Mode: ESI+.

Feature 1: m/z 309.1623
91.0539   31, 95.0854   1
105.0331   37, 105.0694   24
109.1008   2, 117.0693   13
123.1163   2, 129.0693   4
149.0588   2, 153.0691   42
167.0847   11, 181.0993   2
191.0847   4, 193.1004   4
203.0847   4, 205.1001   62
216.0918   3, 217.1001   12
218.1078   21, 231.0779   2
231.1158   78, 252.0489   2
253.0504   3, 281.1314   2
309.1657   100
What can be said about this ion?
Composition C24H21+; not identified further. Elutes at 19.6 min.
Annotated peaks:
91.0539 C7H7+
105.0694 C8H9+
117.0693 C9H9+
129.0693 C10H9+
153.0691 C12H9+
167.0847 C13H11+
191.0847 C15H11+
193.1004 C15H13+
203.0847 C16H11+
205.1001 C16H13+
217.1001 C17H13+
218.1078 C17H14+•
231.1158 C18H15+

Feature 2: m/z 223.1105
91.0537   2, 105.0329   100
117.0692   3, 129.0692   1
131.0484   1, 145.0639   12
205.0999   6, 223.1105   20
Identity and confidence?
Likely formula C16H14O ([M+H]+, ion C16H15O+). Elutes at 18.4 min.
Annotated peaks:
105.0329 C7H5O+
145.0639 C10H9O+
205.0999 C16H13+
223.1105 precursor

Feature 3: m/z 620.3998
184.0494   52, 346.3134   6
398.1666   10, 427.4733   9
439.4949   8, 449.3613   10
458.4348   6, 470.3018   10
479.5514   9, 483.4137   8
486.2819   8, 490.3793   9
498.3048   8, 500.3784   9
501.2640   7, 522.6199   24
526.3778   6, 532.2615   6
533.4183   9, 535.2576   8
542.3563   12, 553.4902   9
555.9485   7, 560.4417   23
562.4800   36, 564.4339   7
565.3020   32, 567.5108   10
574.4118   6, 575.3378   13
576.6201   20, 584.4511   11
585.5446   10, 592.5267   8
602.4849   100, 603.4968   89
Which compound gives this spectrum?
Unassigned. Elutes at 19.0 min.

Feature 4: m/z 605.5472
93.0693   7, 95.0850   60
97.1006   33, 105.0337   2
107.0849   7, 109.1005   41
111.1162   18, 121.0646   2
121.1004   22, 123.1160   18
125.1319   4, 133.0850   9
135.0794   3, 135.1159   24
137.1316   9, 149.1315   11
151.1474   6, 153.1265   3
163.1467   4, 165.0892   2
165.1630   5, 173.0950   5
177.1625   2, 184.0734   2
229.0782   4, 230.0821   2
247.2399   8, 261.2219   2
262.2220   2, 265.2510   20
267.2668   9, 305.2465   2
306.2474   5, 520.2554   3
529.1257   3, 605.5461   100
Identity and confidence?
Composition C39H73O4+; not identified further. Class: Glycerolipids. Elutes at 19.7 min.
Annotated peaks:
93.0693 C7H9+
95.0850 C7H11+
97.1006 C7H13+
107.0849 C8H11+
109.1005 C8H13+
111.1162 C8H15+
121.0646 C8H9O+
121.1004 C9H13+
123.1160 C9H15+
125.1319 C9H17+
135.0794 C9H11O+
135.1159 C10H15+
137.1316 C10H17+
149.1315 C11H17+
151.1474 C11H19+
153.1265 C10H17O+
163.1467 C12H19+
165.0892 C10H13O2+
165.1630 C12H21+
173.0950 C12H13O+
247.2399 C18H31+
265.2510 C18H33O+
267.2668 C18H35O+
605.5461 precursor

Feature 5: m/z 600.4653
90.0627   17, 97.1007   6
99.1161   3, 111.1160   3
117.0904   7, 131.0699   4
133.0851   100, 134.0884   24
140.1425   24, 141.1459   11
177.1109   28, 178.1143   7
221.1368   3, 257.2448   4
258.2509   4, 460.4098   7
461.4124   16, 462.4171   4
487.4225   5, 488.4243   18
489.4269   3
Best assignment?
Composition C30H66NO10+; not identified further. Class: Organooxygen compounds. Elutes at 19.5 min.
Annotated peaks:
97.1007 C7H13+
117.0904 C6H13O2+
133.0851 C6H13O3+
177.1109 C8H17O4+
257.2448 C16H33O2+

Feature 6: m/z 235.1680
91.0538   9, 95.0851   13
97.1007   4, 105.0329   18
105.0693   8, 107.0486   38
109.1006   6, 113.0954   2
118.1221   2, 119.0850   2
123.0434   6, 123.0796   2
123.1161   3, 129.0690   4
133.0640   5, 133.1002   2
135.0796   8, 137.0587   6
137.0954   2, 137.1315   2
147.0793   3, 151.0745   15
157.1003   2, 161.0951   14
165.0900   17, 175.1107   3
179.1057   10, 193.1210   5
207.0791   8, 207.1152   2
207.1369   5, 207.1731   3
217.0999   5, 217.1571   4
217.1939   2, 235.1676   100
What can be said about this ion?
Composition C15H23O2+; not identified further. Elutes at 18.2 min.
Annotated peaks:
91.0538 C7H7+
95.0851 C7H11+
97.1007 C7H13+
105.0329 C7H5O+
105.0693 C8H9+
107.0486 C7H7O+
109.1006 C8H13+
113.0954 C7H13O+
119.0850 C9H11+
123.0434 C7H7O2+
123.0796 C8H11O+
123.1161 C9H15+
129.0690 C10H9+
133.0640 C9H9O+
133.1002 C10H13+
135.0796 C9H11O+
137.0587 C8H9O2+
137.0954 C9H13O+
137.1315 C10H17+
147.0793 C10H11O+
151.0745 C9H11O2+
157.1003 C12H13+
161.0951 C11H13O+
165.0900 C10H13O2+
175.1107 C12H15O+
179.1057 C11H15O2+
193.1210 C12H17O2+
207.1369 C13H19O2+
207.1731 C14H23O+
217.1571 C15H21O+
235.1676 precursor

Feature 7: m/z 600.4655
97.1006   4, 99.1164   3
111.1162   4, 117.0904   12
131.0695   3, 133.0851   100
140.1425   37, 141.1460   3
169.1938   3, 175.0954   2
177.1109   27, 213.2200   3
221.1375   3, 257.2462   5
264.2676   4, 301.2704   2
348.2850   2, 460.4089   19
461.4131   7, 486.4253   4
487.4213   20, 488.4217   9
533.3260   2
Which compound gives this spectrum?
Composition C30H66NO10+; not identified further. Class: Organooxygen compounds. Elutes at 19.7 min.
Annotated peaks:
97.1006 C7H13+
111.1162 C8H15+
117.0904 C6H13O2+
133.0851 C6H13O3+
177.1109 C8H17O4+
257.2462 C16H33O2+

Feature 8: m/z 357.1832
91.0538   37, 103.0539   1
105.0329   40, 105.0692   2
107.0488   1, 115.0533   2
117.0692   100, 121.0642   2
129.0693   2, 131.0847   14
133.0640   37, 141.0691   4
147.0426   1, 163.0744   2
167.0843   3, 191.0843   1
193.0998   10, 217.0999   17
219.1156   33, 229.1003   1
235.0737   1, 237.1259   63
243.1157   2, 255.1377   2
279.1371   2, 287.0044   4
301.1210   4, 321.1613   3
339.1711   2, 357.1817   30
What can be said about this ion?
Composition C25H25O2+; not identified further. Elutes at 19.8 min.
Annotated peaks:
91.0538 C7H7+
105.0329 C7H5O+
117.0692 C9H9+
131.0847 C10H11+
133.0640 C9H9O+
193.0998 C15H13+
217.0999 C17H13+
219.1156 C17H15+
237.1259 C17H17O+
301.1210 C21H17O2+
357.1817 precursor

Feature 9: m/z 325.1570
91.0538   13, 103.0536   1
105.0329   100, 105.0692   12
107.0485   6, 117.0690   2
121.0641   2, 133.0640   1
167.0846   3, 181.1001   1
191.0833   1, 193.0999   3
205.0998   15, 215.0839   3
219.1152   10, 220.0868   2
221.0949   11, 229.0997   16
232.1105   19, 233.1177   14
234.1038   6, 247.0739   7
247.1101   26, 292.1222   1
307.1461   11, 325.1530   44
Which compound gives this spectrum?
Ion formula probably C24H21O+. Elutes at 18.3 min.
Annotated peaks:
91.0538 C7H7+
105.0329 C7H5O+
105.0692 C8H9+
107.0485 C7H7O+
205.0998 C16H13+
219.1152 C17H15+
221.0949 C16H13O+
229.0997 C18H13+
247.1101 C18H15O+
307.1461 C24H19+
325.1530 precursor

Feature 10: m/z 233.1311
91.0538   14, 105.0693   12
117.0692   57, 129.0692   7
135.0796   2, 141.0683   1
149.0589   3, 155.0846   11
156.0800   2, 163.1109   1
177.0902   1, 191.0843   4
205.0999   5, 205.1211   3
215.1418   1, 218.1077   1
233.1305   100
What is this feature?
Composition C18H17+; not identified further. Elutes at 18.5 min.
Annotated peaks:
91.0538 C7H7+
105.0693 C8H9+
117.0692 C9H9+
129.0692 C10H9+
155.0846 C12H11+
191.0843 C15H11+
205.0999 C16H13+
233.1305 precursor

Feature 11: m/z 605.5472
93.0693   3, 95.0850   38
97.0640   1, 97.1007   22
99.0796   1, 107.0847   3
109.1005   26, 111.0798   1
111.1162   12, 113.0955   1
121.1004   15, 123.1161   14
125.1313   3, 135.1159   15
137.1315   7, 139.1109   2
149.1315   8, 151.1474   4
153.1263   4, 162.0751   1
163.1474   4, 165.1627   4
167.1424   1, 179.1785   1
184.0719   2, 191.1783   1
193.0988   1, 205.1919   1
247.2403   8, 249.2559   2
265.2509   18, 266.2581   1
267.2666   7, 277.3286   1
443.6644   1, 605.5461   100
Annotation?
Likely formula C39H74O5 ([M+H-H2O]+, ion C39H73O4+). Class: Glycerolipids. Elutes at 18.7 min.
Annotated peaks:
93.0693 C7H9+
95.0850 C7H11+
97.1007 C7H13+
107.0847 C8H11+
109.1005 C8H13+
111.1162 C8H15+
121.1004 C9H13+
123.1161 C9H15+
125.1313 C9H17+
135.1159 C10H15+
137.1315 C10H17+
139.1109 C9H15O+
149.1315 C11H17+
151.1474 C11H19+
153.1263 C10H17O+
163.1474 C12H19+
165.1627 C12H21+
247.2403 C18H31+
249.2559 C18H33+
265.2509 C18H33O+
267.2666 C18H35O+
605.5461 precursor

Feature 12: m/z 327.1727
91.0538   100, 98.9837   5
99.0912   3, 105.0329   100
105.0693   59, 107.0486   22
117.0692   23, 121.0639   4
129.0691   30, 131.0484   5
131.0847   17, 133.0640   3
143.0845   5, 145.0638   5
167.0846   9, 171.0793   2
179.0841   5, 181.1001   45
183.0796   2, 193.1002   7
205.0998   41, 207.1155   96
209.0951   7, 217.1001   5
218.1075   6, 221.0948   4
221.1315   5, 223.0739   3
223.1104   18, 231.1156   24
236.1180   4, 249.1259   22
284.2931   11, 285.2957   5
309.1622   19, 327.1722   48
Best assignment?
Composition C24H23O+; not identified further. Elutes at 19.6 min.
Annotated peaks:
91.0538 C7H7+
105.0329 C7H5O+
105.0693 C8H9+
107.0486 C7H7O+
117.0692 C9H9+
121.0639 C8H9O+
129.0691 C10H9+
131.0484 C9H7O+
131.0847 C10H11+
143.0845 C11H11+
145.0638 C10H9O+
167.0846 C13H11+
179.0841 C14H11+
181.1001 C14H13+
193.1002 C15H13+
205.0998 C16H13+
207.1155 C16H15+
209.0951 C15H13O+
217.1001 C17H13+
221.0948 C16H13O+
221.1315 C17H17+
223.1104 C16H15O+
231.1156 C18H15+
249.1259 C18H17O+
309.1622 C24H21+
327.1722 precursor

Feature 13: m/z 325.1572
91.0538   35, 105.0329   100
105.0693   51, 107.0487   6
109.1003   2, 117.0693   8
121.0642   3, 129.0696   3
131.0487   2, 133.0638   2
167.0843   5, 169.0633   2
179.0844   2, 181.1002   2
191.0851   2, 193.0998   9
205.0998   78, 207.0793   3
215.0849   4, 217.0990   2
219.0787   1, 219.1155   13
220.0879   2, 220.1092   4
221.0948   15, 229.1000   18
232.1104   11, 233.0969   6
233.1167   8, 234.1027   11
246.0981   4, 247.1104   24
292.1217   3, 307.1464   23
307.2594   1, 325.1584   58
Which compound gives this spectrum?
Composition C24H21O+; not identified further. Elutes at 17.3 min.
Annotated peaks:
91.0538 C7H7+
105.0329 C7H5O+
105.0693 C8H9+
107.0487 C7H7O+
117.0693 C9H9+
167.0843 C13H11+
193.0998 C15H13+
205.0998 C16H13+
215.0849 C17H11+
219.1155 C17H15+
221.0948 C16H13O+
229.1000 C18H13+
234.1027 C17H14O+•
247.1104 C18H15O+
307.1464 C24H19+
325.1584 precursor

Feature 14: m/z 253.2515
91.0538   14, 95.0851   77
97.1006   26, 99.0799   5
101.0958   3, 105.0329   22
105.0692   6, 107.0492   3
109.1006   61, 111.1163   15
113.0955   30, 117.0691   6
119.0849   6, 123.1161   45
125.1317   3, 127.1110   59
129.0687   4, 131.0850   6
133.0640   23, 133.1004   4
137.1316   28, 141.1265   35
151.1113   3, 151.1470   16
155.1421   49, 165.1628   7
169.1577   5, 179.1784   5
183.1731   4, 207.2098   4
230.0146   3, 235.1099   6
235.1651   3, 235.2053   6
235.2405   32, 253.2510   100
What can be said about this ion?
Composition C17H33O+; not identified further. Elutes at 17.6 min.
Annotated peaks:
95.0851 C7H11+
97.1006 C7H13+
99.0799 C6H11O+
109.1006 C8H13+
111.1163 C8H15+
113.0955 C7H13O+
123.1161 C9H15+
127.1110 C8H15O+
137.1316 C10H17+
141.1265 C9H17O+
151.1470 C11H19+
155.1421 C10H19O+
165.1628 C12H21+
169.1577 C11H21O+
179.1784 C13H23+
183.1731 C12H23O+
207.2098 C15H27+
235.2405 C17H31+
253.2510 precursor

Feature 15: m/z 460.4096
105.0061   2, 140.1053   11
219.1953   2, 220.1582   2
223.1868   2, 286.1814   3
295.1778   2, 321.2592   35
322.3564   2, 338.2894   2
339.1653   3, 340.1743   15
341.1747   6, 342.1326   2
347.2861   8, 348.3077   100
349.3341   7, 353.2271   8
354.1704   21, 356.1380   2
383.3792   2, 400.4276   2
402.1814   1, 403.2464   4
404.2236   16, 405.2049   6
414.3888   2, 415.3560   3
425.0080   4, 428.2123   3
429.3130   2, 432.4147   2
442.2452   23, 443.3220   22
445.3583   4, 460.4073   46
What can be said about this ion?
Not annotated. Elutes at 18.0 min.

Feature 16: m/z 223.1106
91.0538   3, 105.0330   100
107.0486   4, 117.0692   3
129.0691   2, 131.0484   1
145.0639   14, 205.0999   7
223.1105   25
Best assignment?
Likely formula C16H14O ([M+H]+, ion C16H15O+). Elutes at 17.4 min.
Annotated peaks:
105.0330 C7H5O+
145.0639 C10H9O+
205.0999 C16H13+
223.1105 precursor

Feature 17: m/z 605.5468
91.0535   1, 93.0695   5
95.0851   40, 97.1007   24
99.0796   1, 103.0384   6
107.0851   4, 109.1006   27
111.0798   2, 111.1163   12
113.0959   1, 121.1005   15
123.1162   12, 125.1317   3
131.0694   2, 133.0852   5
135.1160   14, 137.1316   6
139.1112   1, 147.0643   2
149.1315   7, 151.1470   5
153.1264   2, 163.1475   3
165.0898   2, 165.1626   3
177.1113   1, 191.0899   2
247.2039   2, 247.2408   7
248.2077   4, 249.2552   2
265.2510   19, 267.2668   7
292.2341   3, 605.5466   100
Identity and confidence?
Composition C39H73O4+; not identified further. Class: Glycerolipids. Elutes at 17.5 min.
Annotated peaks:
93.0695 C7H9+
95.0851 C7H11+
97.1007 C7H13+
103.0384 C4H7O3+
107.0851 C8H11+
109.1006 C8H13+
111.0798 C7H11O+
111.1163 C8H15+
121.1005 C9H13+
123.1162 C9H15+
125.1317 C9H17+
135.1160 C10H15+
137.1316 C10H17+
149.1315 C11H17+
151.1470 C11H19+
153.1264 C10H17O+
163.1475 C12H19+
165.0898 C10H13O2+
165.1626 C12H21+
247.2039 C17H27O+
247.2408 C18H31+
249.2552 C18H33+
265.2510 C18H33O+
267.2668 C18H35O+
605.5466 precursor

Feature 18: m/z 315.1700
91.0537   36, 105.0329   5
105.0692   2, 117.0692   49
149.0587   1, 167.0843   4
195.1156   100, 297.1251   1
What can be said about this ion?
Composition C23H23O+; not identified further. Elutes at 17.9 min.
Annotated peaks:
91.0537 C7H7+
105.0329 C7H5O+
117.0692 C9H9+
195.1156 C15H15+
Structure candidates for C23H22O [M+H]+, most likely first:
1,3,5-triphenylpentan-1-one, O=C(CC(CCc1ccccc1)c1ccccc1)c1ccccc1: 0.20
other: 0.80

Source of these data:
Source: Homo sapiens
Mass spectrometer: LTQ Orbitrap Velos
Sample metadata: treatment: icMERS-CoV infection; time: 48 h; extract: MPLEx chloroform/methanol, lipid phase; method: lipidomics, positive mode, LC-MS/MS, LTQ Orbitrap Velos; material: primary human airway epithelial cells
Project: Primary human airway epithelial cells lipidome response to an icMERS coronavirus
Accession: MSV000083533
